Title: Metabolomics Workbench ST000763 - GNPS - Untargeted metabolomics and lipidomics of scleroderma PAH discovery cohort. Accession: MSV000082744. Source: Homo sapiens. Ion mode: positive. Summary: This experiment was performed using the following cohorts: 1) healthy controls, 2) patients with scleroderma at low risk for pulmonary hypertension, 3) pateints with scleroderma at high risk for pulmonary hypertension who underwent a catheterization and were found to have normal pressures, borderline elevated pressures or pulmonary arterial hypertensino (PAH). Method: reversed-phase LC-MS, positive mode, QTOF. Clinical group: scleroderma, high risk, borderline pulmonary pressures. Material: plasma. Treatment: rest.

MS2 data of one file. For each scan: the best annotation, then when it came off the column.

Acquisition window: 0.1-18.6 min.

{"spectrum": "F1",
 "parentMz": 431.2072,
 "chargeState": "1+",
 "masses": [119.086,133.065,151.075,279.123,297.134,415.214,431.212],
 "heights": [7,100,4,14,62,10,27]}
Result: Ion C24H31O7+, likely [M+H]+ of C24H30O7; structure open. Retention 0.58 min.

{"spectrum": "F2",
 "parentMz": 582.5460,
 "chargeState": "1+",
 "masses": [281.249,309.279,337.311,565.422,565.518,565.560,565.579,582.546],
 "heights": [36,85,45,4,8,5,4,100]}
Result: Peaks explained: 565.518 C36H69O4+, 337.311 C22H41O2+, 309.279 C20H37O2+, 281.249 C18H33O2+. Ion C36H72NO4+, likely [M+NH4]+ of C36H68O4; structure open. Retention 9.00 min.

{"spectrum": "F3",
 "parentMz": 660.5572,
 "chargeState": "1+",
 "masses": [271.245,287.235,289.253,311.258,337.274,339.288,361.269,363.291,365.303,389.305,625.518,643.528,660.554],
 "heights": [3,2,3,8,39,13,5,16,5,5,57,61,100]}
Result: DG 18:2_20:3, C41H70O5, [M+NH4]+; diacylglycerol by its class-specific fragments. Chain lengths come from the fragments; sn-positions and double-bond positions are open. Retention 7.47 min.

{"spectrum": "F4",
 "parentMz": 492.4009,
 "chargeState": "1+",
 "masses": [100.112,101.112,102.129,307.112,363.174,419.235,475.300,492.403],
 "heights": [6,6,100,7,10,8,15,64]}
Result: Ion formula C28H55NNaO4+; adduct and structure open. This ion alone may not settle the call. Retention 3.32 min.

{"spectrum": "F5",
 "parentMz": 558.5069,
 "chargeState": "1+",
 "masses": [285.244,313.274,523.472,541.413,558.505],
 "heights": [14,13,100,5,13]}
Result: Assigned ions: 523.472 C33H63O4+, 313.274 C19H37O3+, 285.244 C17H33O3+. Best ion formula, uncertain: C33H68NO5+. Retention 7.35 min.

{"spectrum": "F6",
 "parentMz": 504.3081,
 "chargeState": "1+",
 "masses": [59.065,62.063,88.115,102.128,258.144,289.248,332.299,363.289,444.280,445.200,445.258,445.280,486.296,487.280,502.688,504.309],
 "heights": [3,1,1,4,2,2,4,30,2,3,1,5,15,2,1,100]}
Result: Assigned ions: 487.280 C25H44O7P+, 486.296 C25H45NO6P+, 363.289 C23H39O3+, 102.128 C6H16N+. Level 3: LPE 20:3 | C25H46NO7P | [M+H]+. Retention 1.66 min.

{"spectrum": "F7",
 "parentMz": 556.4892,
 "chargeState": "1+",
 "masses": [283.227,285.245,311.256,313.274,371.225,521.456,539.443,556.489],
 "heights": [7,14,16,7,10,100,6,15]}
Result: Ion C33H66NO5+, likely [M+NH4]+ of C33H62O5; structure open. Likely class: Glycerolipids. Retention 6.88 min.

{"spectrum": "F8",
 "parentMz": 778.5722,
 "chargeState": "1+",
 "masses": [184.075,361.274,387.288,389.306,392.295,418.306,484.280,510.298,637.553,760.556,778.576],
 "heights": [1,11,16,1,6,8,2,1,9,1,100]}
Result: Ion formula C45H81NO7P+; adduct and structure open. Likely class: Glycerophospholipids. Retention 7.32 min.

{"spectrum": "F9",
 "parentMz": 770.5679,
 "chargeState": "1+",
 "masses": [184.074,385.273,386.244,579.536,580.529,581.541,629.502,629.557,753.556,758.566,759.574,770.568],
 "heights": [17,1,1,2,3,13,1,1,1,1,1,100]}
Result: Level 4: C43H81NO8P+. Retention 6.30 min.

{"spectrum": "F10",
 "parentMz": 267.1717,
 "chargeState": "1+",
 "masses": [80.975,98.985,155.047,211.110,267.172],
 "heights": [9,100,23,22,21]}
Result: Peaks explained: 211.110 C8H20O4P+, 155.047 C4H12O4P+, 98.985 H4O4P+, 80.975 H2O3P+. Ion formula C12H28O4P+; adduct and structure open. Likely class: Organic phosphoric acids and derivatives. Possibly formed in the source. Retention 1.05 min.

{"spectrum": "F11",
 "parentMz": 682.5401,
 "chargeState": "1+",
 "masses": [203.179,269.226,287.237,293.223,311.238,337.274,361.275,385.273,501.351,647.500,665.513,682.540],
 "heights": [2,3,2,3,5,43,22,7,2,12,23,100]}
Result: [M+NH4]+ of DG 40:8, C43H68O5 (rule-based lipid annotation). Retention 7.09 min.

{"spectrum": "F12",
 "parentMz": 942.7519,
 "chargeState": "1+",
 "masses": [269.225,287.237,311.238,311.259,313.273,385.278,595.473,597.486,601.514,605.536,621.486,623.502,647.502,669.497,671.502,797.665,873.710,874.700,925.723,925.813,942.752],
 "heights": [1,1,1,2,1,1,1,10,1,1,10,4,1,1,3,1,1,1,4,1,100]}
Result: Fragment formulas: 623.502 C41H67O4+, 621.486 C41H65O4+, 597.486 C39H65O4+. Ion formula C61H100NO6+; adduct and structure open. Likely class: Glycerolipids. Retention 9.80 min.

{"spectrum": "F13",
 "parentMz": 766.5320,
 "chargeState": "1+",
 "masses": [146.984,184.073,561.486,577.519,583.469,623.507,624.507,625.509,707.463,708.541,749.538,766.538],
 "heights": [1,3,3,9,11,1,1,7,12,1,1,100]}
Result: Ion formula C41H78NNaO8P+; adduct and structure open. Likely class: Glycerophospholipids. Retention 5.92 min.

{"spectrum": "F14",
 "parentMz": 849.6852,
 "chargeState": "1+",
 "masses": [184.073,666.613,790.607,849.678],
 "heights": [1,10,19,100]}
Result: [M+Na]+ of SM 43:2;O2, C48H95N2O6P. Retention 7.88 min.

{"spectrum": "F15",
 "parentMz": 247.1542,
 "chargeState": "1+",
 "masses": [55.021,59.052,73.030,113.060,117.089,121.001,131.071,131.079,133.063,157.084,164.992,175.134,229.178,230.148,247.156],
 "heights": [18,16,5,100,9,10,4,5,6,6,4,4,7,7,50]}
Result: Peaks explained: 175.134 C9H19O3+, 131.071 C6H11O3+, 113.060 C6H9O2+. Ion C12H23O5+, likely [M+H]+ of C12H22O5; structure open. Retention 0.45 min.

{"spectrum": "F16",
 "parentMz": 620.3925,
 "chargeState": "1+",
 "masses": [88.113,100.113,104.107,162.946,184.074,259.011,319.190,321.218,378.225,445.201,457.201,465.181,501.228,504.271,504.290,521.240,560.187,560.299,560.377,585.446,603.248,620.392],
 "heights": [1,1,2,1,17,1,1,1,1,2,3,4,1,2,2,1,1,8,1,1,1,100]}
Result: Ion formula C31H59NO9P+; adduct and structure open. Likely class: Glycerophospholipids. Retention 1.78 min.

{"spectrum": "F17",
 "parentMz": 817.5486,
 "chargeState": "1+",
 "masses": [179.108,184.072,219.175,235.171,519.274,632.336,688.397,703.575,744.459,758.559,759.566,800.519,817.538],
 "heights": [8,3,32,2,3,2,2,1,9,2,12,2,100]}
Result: Ion formula C48H73N4O7+; adduct and structure open. Likely class: Benzene and substituted derivatives. Retention 5.76 min.
Ranked candidates for C48H69N3O7 [M+NH4]+: CC(C)(C)c1cc(Cn2c(=O)n(Cc3cc(C(C)(C)C)c(O)c(C(C)(C)C)c3)c(=O)n(Cc3cc(C(C)(C)C)c(O)c(C(C)(C)CO)c3)c2=O)cc(C(C)(C)C)c1O (in silico), p=8%; CC(C)(C)c1cc(Cn2c(=O)n(Cc3cc(C(C)(C)C)c(O)c(C(C)(C)C)c3)c(=O)n(Cc3cc(C(C)(C)C)c(O)c(C(C)(C)C)c3O)c2=O)cc(C(C)(C)C)c1O (in silico), p=6%; other, p=86%

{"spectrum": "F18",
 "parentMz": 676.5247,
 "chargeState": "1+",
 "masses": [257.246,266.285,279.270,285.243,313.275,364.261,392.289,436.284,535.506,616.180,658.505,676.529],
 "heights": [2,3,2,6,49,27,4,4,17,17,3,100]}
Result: Ion C37H75NO7P+, likely [M+H]+ of C37H74NO7P; structure open. Likely class: Glycerophospholipids. Retention 7.01 min.

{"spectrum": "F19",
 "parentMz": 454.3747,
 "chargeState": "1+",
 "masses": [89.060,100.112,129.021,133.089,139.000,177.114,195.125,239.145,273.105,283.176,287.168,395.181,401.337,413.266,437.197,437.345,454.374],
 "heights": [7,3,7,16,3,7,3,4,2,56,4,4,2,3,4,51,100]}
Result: Ion formula C23H52NO7+; adduct and structure open. Likely class: Organooxygen compounds. Retention 1.35 min.
